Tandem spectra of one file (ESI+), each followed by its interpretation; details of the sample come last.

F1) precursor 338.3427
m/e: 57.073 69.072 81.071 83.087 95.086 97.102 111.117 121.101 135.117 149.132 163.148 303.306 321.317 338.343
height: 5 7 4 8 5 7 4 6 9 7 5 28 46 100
The ion is C22H44NO+. Likely class: Fatty Acyls. Estimated probability 1.00. It comes off at 4.5 min.
Peak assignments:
338.343 = C22H44NO+ precursor
321.317 = C22H41O+ (loss of NH3)
303.306 = C22H39+ (loss of H2O + NH3)
163.148 = C12H19+
149.132 = C11H17+
135.117 = C10H15+
121.101 = C9H13+
111.117 = C8H15+
97.102 = C7H13+
95.086 = C7H11+

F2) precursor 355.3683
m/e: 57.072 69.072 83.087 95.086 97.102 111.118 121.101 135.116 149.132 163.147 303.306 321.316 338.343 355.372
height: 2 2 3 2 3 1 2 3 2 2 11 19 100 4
The ion is C22H47N2O+. Estimated probability 0.97. It comes off at 4.5 min.
Peak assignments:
355.372 = C22H47N2O+ precursor
338.343 = C22H44NO+ (loss of NH3)

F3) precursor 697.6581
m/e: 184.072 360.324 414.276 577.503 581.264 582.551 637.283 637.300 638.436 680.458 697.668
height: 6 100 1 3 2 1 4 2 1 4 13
[2M+Na]+ of FA 22:1 amide, C22H43NO. This ion alone may not settle the call. Estimated probability 0.93. It comes off at 4.6 min.
Peak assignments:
360.324 = C22H43NNaO+

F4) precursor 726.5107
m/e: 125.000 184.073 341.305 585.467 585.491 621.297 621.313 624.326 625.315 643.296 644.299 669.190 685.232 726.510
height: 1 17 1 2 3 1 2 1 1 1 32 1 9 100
Formula only (level 4): ion C40H73NO8P+; adduct uncertain. It comes off at 4.8 min.
Peak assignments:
726.510 = C40H73NO8P+ precursor
184.073 = C5H15NO4P+

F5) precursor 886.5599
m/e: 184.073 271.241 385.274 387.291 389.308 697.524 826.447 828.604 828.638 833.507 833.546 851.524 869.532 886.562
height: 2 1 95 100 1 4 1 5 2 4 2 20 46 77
Ion C50H81NO10P+, likely [M+NH4]+ of C50H77O10P; structure open. Likely class: Glycerophospholipids. Estimated probability 0.98. It comes off at 5.1 min.
Peak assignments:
886.562 = C50H81NO10P+ precursor
869.532 = C50H78O10P+ (loss of NH3)
851.524 = C50H76O9P+ (loss of H2O + NH3)
387.291 = C25H39O3+
385.274 = C25H37O3+

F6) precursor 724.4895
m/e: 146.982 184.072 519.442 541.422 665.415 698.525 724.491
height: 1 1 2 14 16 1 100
Ion C38H72NNaO8P+, likely [M+Na]+ of C38H72NO8P; structure open. Likely class: Glycerophospholipids. Estimated probability 0.99. It comes off at 5.1 min.
Peak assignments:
724.491 = C38H72NNaO8P+ precursor
665.415 = C35H63NaO8P+ (loss of C3H9N)
519.442 = C33H59O4+
146.982 = C2H5NaO4P+

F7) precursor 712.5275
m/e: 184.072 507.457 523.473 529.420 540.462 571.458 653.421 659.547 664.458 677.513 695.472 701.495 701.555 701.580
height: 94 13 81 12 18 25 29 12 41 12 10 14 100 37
ether phosphatidylcholine; PC O-32:4; C40H74NO7P; [M+H]+. It comes off at 5.2 min.
Peak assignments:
677.513 = C40H72NO5P+•
523.473 = C33H63O4+
184.072 = C9H12O4+•

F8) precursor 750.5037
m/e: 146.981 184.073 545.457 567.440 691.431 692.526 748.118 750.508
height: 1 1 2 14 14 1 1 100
Ion C40H74NNaO8P+, likely [M+Na]+ of C40H74NO8P; structure open. Likely class: Glycerophospholipids. Estimated probability 0.98. It comes off at 5.3 min.
Peak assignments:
750.508 = C40H74NNaO8P+ precursor
691.431 = C37H65NaO8P+ (loss of C3H9N)
146.981 = C2H5NaO4P+

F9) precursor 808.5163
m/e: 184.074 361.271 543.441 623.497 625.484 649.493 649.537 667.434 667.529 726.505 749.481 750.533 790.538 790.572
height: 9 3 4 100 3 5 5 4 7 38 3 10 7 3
Ion C44H75NO10P+, likely [M+H]+ of C44H74NO10P; structure open. Likely class: Glycerophospholipids. Estimated probability 0.95. It comes off at 5.4 min.
Peak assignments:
726.505 = C40H73NO8P+ (loss of C4H2O2)
667.529 = C43H71O5+
667.434 = C37H64O8P+
543.441 = C35H59O4+
184.074 = C5H15NO4P+

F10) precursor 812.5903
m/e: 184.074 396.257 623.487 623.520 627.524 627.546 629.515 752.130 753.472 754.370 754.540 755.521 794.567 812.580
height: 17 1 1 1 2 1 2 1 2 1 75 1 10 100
Unassigned. It comes off at 5.4 min.

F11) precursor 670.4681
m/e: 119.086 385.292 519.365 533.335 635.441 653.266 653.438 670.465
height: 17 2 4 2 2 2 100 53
C38H65NNaO7+ fits the precursor and fragments; [M+Na]+ of C38H65NO7. Structure not assigned. It comes off at 5.4 min.
Peak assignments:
670.465 = C38H65NNaO7+ precursor
653.438 = C38H62NaO7+ (loss of NH3)
519.365 = C29H52NaO6+
119.086 = C9H11+

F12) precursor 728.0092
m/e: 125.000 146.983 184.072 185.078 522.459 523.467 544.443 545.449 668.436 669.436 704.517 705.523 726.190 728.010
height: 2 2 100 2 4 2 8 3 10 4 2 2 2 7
Not annotated. It comes off at 5.4 min.

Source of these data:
Source: Homo sapiens
Sample metadata: strain: HuH-7_Lok; dose: 200 µM oleate for 24 h; medium: delipidated serum DMEM; genotype: GCKR knockdown (shRNA); treatment: BSA-oleate; material: HuH-7_Lok liver cell line cells
Dataset: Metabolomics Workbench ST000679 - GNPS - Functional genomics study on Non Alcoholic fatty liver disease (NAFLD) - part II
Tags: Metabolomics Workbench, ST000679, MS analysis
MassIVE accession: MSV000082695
